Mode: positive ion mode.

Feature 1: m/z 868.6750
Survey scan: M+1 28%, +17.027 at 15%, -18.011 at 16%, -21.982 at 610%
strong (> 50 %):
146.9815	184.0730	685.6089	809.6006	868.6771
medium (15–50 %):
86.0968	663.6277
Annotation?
Composition C48H96NNaO8P+; not identified further. Class: Glycerophospholipids. Estimated probability 0.94. Retention time: 881 s. Collision energy 25.
Annotated peaks: 86.0968 C5H12N+ | 146.9815 C2H5NaO4P+ | 685.6089 C43H82NaO4+ | 868.6771 C48H96NNaO8P+ precursor

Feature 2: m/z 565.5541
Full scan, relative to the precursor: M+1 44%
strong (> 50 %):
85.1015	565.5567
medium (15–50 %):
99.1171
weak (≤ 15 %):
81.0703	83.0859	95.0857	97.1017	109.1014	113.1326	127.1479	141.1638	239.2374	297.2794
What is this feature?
Composition C37H73O3+; not identified further. Another ion of the same compound would help confirm this. Estimated probability 0.90. Retention time: 885 s. Collision energy 25.
Annotated peaks: 81.0703 C6H9+ | 83.0859 C6H11+ | 85.1015 C6H13+ | 95.0857 C7H11+ | 97.1017 C7H13+ | 99.1171 C7H15+ | 109.1014 C8H13+ | 113.1326 C8H17+ | 127.1479 C9H19+ | 141.1638 C10H21+ | 239.2374 C16H31O+ | 297.2794 C19H37O2+ | 565.5567 C37H73O3+ precursor

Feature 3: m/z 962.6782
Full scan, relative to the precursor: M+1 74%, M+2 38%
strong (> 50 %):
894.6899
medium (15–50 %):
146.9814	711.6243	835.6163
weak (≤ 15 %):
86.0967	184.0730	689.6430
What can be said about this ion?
Unknown. Retention time: 885 s. Collision energy 25.

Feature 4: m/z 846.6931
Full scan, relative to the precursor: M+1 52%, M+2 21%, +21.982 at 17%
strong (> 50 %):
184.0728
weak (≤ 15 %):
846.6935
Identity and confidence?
C48H97NO8P+; most likely C48H96NO8P as [M+H]+. No structure assigned. Class: Glycerophospholipids. Estimated probability 1.00. Retention time: 885 s. Collision energy 25.
Annotated peaks: 184.0728 C5H15NO4P+ | 846.6935 C48H97NO8P+ precursor

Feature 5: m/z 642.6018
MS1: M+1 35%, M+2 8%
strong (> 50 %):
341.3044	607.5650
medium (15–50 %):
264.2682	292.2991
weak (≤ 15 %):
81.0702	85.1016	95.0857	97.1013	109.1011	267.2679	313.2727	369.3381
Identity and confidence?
Composition C39H80NO5+; not identified further. Class: Glycerolipids. Estimated probability 1.00. Retention time: 887 s. Collision energy 25.
Annotated peaks: 81.0702 C6H9+ | 85.1016 C6H13+ | 95.0857 C7H11+ | 97.1013 C7H13+ | 109.1011 C8H13+ | 264.2682 C18H34N+ | 267.2679 C18H35O+ | 292.2991 C20H38N+ | 341.3044 C21H41O3+ | 607.5650 C39H75O4+ (loss of H2O + NH3)

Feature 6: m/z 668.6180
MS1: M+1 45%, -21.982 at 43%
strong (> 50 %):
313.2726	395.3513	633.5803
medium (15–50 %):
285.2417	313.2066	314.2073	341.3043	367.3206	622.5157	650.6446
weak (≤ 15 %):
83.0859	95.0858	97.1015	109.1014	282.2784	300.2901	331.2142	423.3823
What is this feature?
Lipid: DG 16:0_22:1 (C41H78O5, [M+NH4]+). Retention time: 887 s. Collision energy 25.
Annotated peaks: 83.0859 C6H11+ | 95.0858 C7H11+ | 97.1015 C7H13+ | 109.1014 C8H13+ | 282.2784 C18H36NO+ | 285.2417 C17H33O3+ | 300.2901 C18H38NO2+ | 341.3043 C21H41O3+ | 367.3206 C23H43O3+ | 395.3513 C25H47O3+ | 423.3823 C27H51O3+ | 633.5803 C41H77O4+ (loss of H2O + NH3)

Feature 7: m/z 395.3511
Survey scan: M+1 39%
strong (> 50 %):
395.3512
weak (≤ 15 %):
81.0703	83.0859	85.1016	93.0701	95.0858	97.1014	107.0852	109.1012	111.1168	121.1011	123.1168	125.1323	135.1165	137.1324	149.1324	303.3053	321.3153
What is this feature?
Composition C25H47O3+; not identified further. Class: Glycerolipids. Estimated probability 1.00. Retention time: 887 s. Collision energy 25.
Annotated peaks: 81.0703 C6H9+ | 83.0859 C6H11+ | 85.1016 C6H13+ | 93.0701 C7H9+ | 95.0858 C7H11+ | 97.1014 C7H13+ | 107.0852 C8H11+ | 109.1012 C8H13+ | 111.1168 C8H15+ | 121.1011 C9H13+ | 123.1168 C9H15+ | 125.1323 C9H17+ | 135.1165 C10H15+ | 137.1324 C10H17+ | 149.1324 C11H17+ | 303.3053 C22H39+ (loss of C3H8O3) | 321.3153 C22H41O+ (loss of C3H6O2) | 395.3512 C25H47O3+ precursor

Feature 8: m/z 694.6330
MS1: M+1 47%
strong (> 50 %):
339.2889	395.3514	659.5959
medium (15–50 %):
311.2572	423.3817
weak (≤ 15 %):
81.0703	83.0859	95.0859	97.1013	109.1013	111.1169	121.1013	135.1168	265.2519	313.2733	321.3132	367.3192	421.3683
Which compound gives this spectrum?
[M+NH4]+ of DG 18:1_22:1, C43H80O5 (rule-based lipid annotation). Double-bond positions are not determined. Retention time: 890 s. Collision energy 25.
Annotated peaks: 81.0703 C6H9+ | 83.0859 C6H11+ | 95.0859 C7H11+ | 97.1013 C7H13+ | 109.1013 C8H13+ | 111.1169 C8H15+ | 121.1013 C9H13+ | 135.1168 C10H15+ | 265.2519 C18H33O+ | 313.2733 C19H37O3+ | 339.2889 C21H39O3+ | 395.3514 C25H47O3+ | 421.3683 C27H49O3+ | 659.5959 C43H79O4+ (loss of H2O + NH3)

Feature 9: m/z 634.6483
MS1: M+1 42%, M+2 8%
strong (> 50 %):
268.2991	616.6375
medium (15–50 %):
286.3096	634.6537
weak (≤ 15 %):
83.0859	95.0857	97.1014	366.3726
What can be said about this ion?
C42H84NO2+; most likely C42H83NO2 as [M+H]+. No structure assigned. Estimated probability 0.97. Retention time: 893 s. Collision energy 25.
Chance of each structure for C42H83NO2 [M+H]+: 0.30 N-[(2S,3R)-3-hydroxyoctadecan-2-yl]tetracos-15-enamide, CCCCCCCCC=CCCCCCCCCCCCCCC(=O)NC(C)C(O)CCCCCCCCCCCCCCC | 0.03 CCCCCCCCC=CCCCCCCCCCCCCCC(=O)NCCCCCCCCCCCCCCCCCCO (in silico) | 0.67 none of these
Annotated peaks: 83.0859 C6H11+ | 95.0857 C7H11+ | 97.1014 C7H13+ | 268.2991 C18H38N+ | 366.3726 C24H48NO+ | 616.6375 C42H82NO+ (loss of H2O) | 634.6537 C42H84NO2+ precursor

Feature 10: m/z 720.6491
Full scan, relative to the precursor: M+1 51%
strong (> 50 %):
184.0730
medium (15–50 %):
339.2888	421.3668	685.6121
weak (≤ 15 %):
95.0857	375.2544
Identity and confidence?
Fragments are those of a diacylglycerol. Mass fits DG 18:1_24:2, C45H82O5, as [M+NH4]+. Double-bond positions are not determined. Retention time: 895 s. Collision energy 25.
Annotated peaks: 95.0857 C7H11+ | 339.2888 C21H39O3+ | 375.2544 C23H35O4+ | 421.3668 C27H49O3+ | 685.6121 C45H81O4+ (loss of H2O + NH3)

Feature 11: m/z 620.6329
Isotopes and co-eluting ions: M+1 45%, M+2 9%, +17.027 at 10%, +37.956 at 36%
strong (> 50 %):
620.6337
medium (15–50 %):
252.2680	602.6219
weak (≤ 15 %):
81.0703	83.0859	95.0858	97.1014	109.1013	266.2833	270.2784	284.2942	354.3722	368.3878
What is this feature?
Composition C41H82NO2+; not identified further. Estimated probability 1.00. Retention time: 899 s. Collision energy 25.
Annotated peaks: 81.0703 C6H9+ | 83.0859 C6H11+ | 95.0858 C7H11+ | 97.1014 C7H13+ | 109.1013 C8H13+ | 252.2680 C17H34N+ | 270.2784 C17H36NO+ | 284.2942 C18H38NO+ | 354.3722 C23H48NO+ | 368.3878 C24H50NO+ | 602.6219 C41H80NO+ (loss of H2O) | 620.6337 C41H82NO2+ precursor

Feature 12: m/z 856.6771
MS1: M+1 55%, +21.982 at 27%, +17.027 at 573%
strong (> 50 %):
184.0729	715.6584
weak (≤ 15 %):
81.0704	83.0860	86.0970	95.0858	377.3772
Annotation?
Composition C49H95NO8P+; not identified further. Class: Glycerophospholipids. Estimated probability 0.99. Retention time: 900 s. Collision energy 25.
Annotated peaks: 81.0704 C6H9+ | 83.0860 C6H11+ | 86.0970 C5H12N+ | 95.0858 C7H11+ | 184.0729 C5H15NO4P+ | 377.3772 C26H49O+ | 715.6584 C47H87O4+

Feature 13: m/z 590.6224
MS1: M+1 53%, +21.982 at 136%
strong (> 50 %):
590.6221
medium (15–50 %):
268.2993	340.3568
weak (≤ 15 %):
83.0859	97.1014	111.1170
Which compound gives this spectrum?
Composition C40H80NO+; not identified further. Estimated probability 0.98. Retention time: 900 s. Collision energy 25.
Annotated peaks: 83.0859 C6H11+ | 97.1014 C7H13+ | 111.1170 C8H15+ | 268.2993 C18H38N+ | 340.3568 C22H46NO+ | 590.6221 C40H80NO+ precursor

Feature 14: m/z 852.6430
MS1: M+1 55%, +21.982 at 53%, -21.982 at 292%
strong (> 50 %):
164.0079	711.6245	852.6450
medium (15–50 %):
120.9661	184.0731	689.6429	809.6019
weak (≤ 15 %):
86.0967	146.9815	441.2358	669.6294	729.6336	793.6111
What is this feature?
Composition C47H92NNaO8P+; not identified further. Class: Glycerophospholipids. Estimated probability 0.93. Retention time: 902 s. Collision energy 25.
Annotated peaks: 86.0967 C5H12N+ | 146.9815 C2H5NaO4P+ | 164.0079 C2H8NNaO4P+ | 669.6294 C42H86O3P+ | 711.6245 C45H84NaO4+ | 809.6019 C45H87NaO8P+ (loss of C2H5N) | 852.6450 C47H92NNaO8P+ precursor

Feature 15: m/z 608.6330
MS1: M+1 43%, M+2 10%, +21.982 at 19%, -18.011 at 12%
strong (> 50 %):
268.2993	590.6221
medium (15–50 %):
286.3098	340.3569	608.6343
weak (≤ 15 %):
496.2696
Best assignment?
C40H82NO2+; most likely C40H81NO2 as [M+H]+. No structure assigned. Class: Fatty Acyls. Estimated probability 1.00. Retention time: 903 s. Collision energy 25.
Chance of each structure for C40H81NO2 [M+H]+: 0.30 N-[(2S,3R)-3-hydroxyoctadecan-2-yl]docosanamide, CCCCCCCCCCCCCCCCCCCCCC(=O)NC(C)C(O)CCCCCCCCCCCCCCC | 0.05 CCCCCCCCCCCCCCCCCCCCCC(=O)NC(CO)CCCCCCCCCCCCCCCC (in silico) | 0.65 none of these
Annotated peaks: 268.2993 C18H38N+ | 286.3098 C18H40NO+ | 340.3569 C22H46NO+ | 590.6221 C40H80NO+ (loss of H2O) | 608.6343 C40H82NO2+ precursor

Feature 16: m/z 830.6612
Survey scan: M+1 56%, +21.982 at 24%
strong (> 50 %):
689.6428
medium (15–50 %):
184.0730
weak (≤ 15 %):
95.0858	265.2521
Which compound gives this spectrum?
Composition C47H93NO8P+; not identified further. Class: Glycerophospholipids. Estimated probability 0.99. Retention time: 906 s. Collision energy 25.
Annotated peaks: 95.0858 C7H11+ | 184.0730 C5H15NO4P+ | 265.2521 C18H33O+ | 689.6428 C45H85O4+

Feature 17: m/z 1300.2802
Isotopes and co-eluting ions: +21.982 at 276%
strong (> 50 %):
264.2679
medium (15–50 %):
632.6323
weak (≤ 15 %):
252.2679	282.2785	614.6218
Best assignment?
Composition C84H167N2O6+; not identified further. Class: Sphingolipids. Estimated probability 0.96. Retention time: 906 s. Collision energy 25.
Annotated peaks: 252.2679 C17H34N+ | 264.2679 C18H34N+ | 282.2785 C18H36NO+

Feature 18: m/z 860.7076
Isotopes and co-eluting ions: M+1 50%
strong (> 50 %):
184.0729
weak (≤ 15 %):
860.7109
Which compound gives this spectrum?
Composition C49H99NO8P+; not identified further. Class: Glycerophospholipids. Estimated probability 1.00. Retention time: 908 s. Collision energy 25.
Annotated peaks: 184.0729 C5H15NO4P+ | 860.7109 C49H99NO8P+ precursor

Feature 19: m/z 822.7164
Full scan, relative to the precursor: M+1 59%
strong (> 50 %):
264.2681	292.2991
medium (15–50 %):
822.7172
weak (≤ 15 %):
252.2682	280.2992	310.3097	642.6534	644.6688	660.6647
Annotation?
C50H96NO7+; most likely C50H97NO8 as [M+H-H2O]+. No structure assigned. Class: Sphingolipids. Estimated probability 0.97. Retention time: 908 s. Collision energy 25.
Annotated peaks: 252.2682 C17H34N+ | 264.2681 C18H34N+ | 280.2992 C19H38N+ | 292.2991 C20H38N+ | 310.3097 C20H40NO+ | 642.6534 C44H84NO+ | 644.6688 C44H86NO+ | 660.6647 C44H86NO2+ | 822.7172 C50H96NO7+ precursor

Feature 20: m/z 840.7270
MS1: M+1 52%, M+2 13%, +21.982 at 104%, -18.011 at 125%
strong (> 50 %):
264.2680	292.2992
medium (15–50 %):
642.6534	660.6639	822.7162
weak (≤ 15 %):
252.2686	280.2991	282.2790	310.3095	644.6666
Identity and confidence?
[M+H]+ of HexCer 44:1;O2, C50H97NO8 (rule-based lipid annotation). Retention time: 908 s. Collision energy 25.
Annotated peaks: 252.2686 C17H34N+ | 264.2680 C18H34N+ | 280.2991 C19H38N+ | 282.2790 C18H36NO+ | 292.2992 C20H38N+ | 642.6534 C44H84NO+ | 660.6639 C44H86NO2+ | 822.7162 C50H96NO7+ (loss of H2O)

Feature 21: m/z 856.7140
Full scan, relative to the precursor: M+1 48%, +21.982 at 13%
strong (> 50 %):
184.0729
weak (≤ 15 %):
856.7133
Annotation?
C50H99NO7P+; most likely C50H98NO7P as [M+H]+. No structure assigned. Estimated probability 0.90. Retention time: 912 s. Collision energy 25.
Annotated peaks: 184.0729 C5H15NO4P+ | 856.7133 C50H99NO7P+ precursor

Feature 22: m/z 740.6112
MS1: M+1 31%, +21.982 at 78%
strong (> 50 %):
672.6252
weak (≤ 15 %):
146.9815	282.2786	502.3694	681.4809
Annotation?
Unknown. Retention time: 913 s. Collision energy 25.

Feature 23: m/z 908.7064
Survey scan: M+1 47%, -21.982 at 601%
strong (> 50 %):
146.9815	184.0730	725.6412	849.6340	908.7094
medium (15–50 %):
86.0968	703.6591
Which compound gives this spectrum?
Composition C51H100NNaO8P+; not identified further. Class: Glycerophospholipids. Another ion of the same compound would help confirm this. Estimated probability 0.91. Retention time: 917 s. Collision energy 25.
Annotated peaks: 86.0968 C5H12N+ | 146.9815 C2H5NaO4P+ | 725.6412 C46H86NaO4+ | 849.6340 C48H91NaO8P+ (loss of C3H9N) | 908.7094 C51H100NNaO8P+ precursor

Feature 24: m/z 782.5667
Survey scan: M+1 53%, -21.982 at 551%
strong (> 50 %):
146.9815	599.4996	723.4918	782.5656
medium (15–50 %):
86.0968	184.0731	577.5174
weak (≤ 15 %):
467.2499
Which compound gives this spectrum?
Composition C42H82NNaO8P+; not identified further. Class: Glycerophospholipids. Estimated probability 0.97. Retention time: 918 s. Collision energy 25.
Annotated peaks: 86.0968 C5H12N+ | 146.9815 C2H5NaO4P+ | 577.5174 C35H70NaO4+ | 599.4996 C37H68NaO4+ | 723.4918 C39H73NaO8P+ (loss of C3H9N) | 782.5656 C42H82NNaO8P+ precursor

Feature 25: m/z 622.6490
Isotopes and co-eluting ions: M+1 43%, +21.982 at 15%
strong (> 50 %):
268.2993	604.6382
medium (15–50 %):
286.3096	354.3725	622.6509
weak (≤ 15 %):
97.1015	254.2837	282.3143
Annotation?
C41H84NO2+; most likely C41H83NO2 as [M+H]+. No structure assigned. Estimated probability 0.99. Retention time: 925 s. Collision energy 25.
Chance of each structure for C41H83NO2 [M+H]+: 0.19 CCCCCCCCCCCCCCCCCCCCCCC(=O)NC(C)C(O)CCCCCCCCCCCCCCC (in silico) | 0.81 none of these
Annotated peaks: 97.1015 C7H13+ | 254.2837 C17H36N+ | 268.2993 C18H38N+ | 286.3096 C18H40NO+ | 354.3725 C23H48NO+ | 604.6382 C41H82NO+ (loss of H2O) | 622.6509 C41H84NO2+ precursor

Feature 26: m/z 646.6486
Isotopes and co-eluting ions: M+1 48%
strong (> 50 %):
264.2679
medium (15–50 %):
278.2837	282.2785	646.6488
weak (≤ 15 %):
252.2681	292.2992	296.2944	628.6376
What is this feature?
Composition C43H84NO2+; not identified further. Class: Sphingolipids. Estimated probability 0.99. Retention time: 933 s. Collision energy 25.
Annotated peaks: 252.2681 C17H34N+ | 264.2679 C18H34N+ | 278.2837 C19H36N+ | 282.2785 C18H36NO+ | 292.2992 C20H38N+ | 296.2944 C19H38NO+ | 628.6376 C43H82NO+ (loss of H2O) | 646.6488 C43H84NO2+ precursor

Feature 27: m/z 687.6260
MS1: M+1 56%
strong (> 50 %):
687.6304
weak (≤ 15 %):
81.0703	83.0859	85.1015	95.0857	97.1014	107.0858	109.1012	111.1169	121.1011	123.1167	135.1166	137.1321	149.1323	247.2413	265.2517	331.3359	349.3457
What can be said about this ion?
Tentative composition C45H83O4+. Retention time: 940 s. Collision energy 25.
Annotated peaks: 81.0703 C6H9+ | 83.0859 C6H11+ | 85.1015 C6H13+ | 95.0857 C7H11+ | 97.1014 C7H13+ | 107.0858 C8H11+ | 109.1012 C8H13+ | 111.1169 C8H15+ | 121.1011 C9H13+ | 123.1167 C9H15+ | 135.1166 C10H15+ | 137.1321 C10H17+ | 149.1323 C11H17+ | 247.2413 C18H31+ | 331.3359 C24H43+ | 349.3457 C24H45O+ | 687.6304 C45H83O4+ precursor

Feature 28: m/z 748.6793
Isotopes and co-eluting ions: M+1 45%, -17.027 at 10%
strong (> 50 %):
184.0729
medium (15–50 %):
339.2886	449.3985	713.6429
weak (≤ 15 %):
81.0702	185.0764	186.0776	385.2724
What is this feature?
diacylglycerol; DG 18:1_26:2; C47H86O5; [M+NH4]+. Chain lengths come from the fragments; sn-positions and double-bond positions are open. Retention time: 942 s. Collision energy 25.
Annotated peaks: 81.0702 C6H9+ | 339.2886 C21H39O3+ | 449.3985 C29H53O3+ | 713.6429 C47H85O4+ (loss of H2O + NH3)

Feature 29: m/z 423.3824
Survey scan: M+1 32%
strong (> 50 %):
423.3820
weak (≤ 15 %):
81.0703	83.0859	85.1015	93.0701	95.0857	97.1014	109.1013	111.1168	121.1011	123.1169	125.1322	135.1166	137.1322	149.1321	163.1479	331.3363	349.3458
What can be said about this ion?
Composition C27H51O3+; not identified further. Estimated probability 1.00. Retention time: 943 s. Collision energy 25.
Annotated peaks: 81.0703 C6H9+ | 83.0859 C6H11+ | 85.1015 C6H13+ | 93.0701 C7H9+ | 95.0857 C7H11+ | 97.1014 C7H13+ | 109.1013 C8H13+ | 111.1168 C8H15+ | 121.1011 C9H13+ | 123.1169 C9H15+ | 125.1322 C9H17+ | 135.1166 C10H15+ | 137.1322 C10H17+ | 149.1321 C11H17+ | 163.1479 C12H19+ | 331.3363 C24H43+ (loss of C3H8O3) | 349.3458 C24H45O+ (loss of C3H6O2) | 423.3820 C27H51O3+ precursor

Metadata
Sample origin: Homo sapiens
Instrument: ABI Sciex 6600 TripleTOF
Study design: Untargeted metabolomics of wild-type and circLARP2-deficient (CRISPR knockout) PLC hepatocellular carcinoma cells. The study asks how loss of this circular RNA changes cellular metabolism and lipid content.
This injection: genotype: circLARP2 knockout; strain: PLC/PRF/5 (PLC) hepatocellular carcinoma cell line; material: Cultured cells; chromatography: HILIC; ACQUITY UPLC BEH Amide (100 x 2.1mm,1.7um)
Data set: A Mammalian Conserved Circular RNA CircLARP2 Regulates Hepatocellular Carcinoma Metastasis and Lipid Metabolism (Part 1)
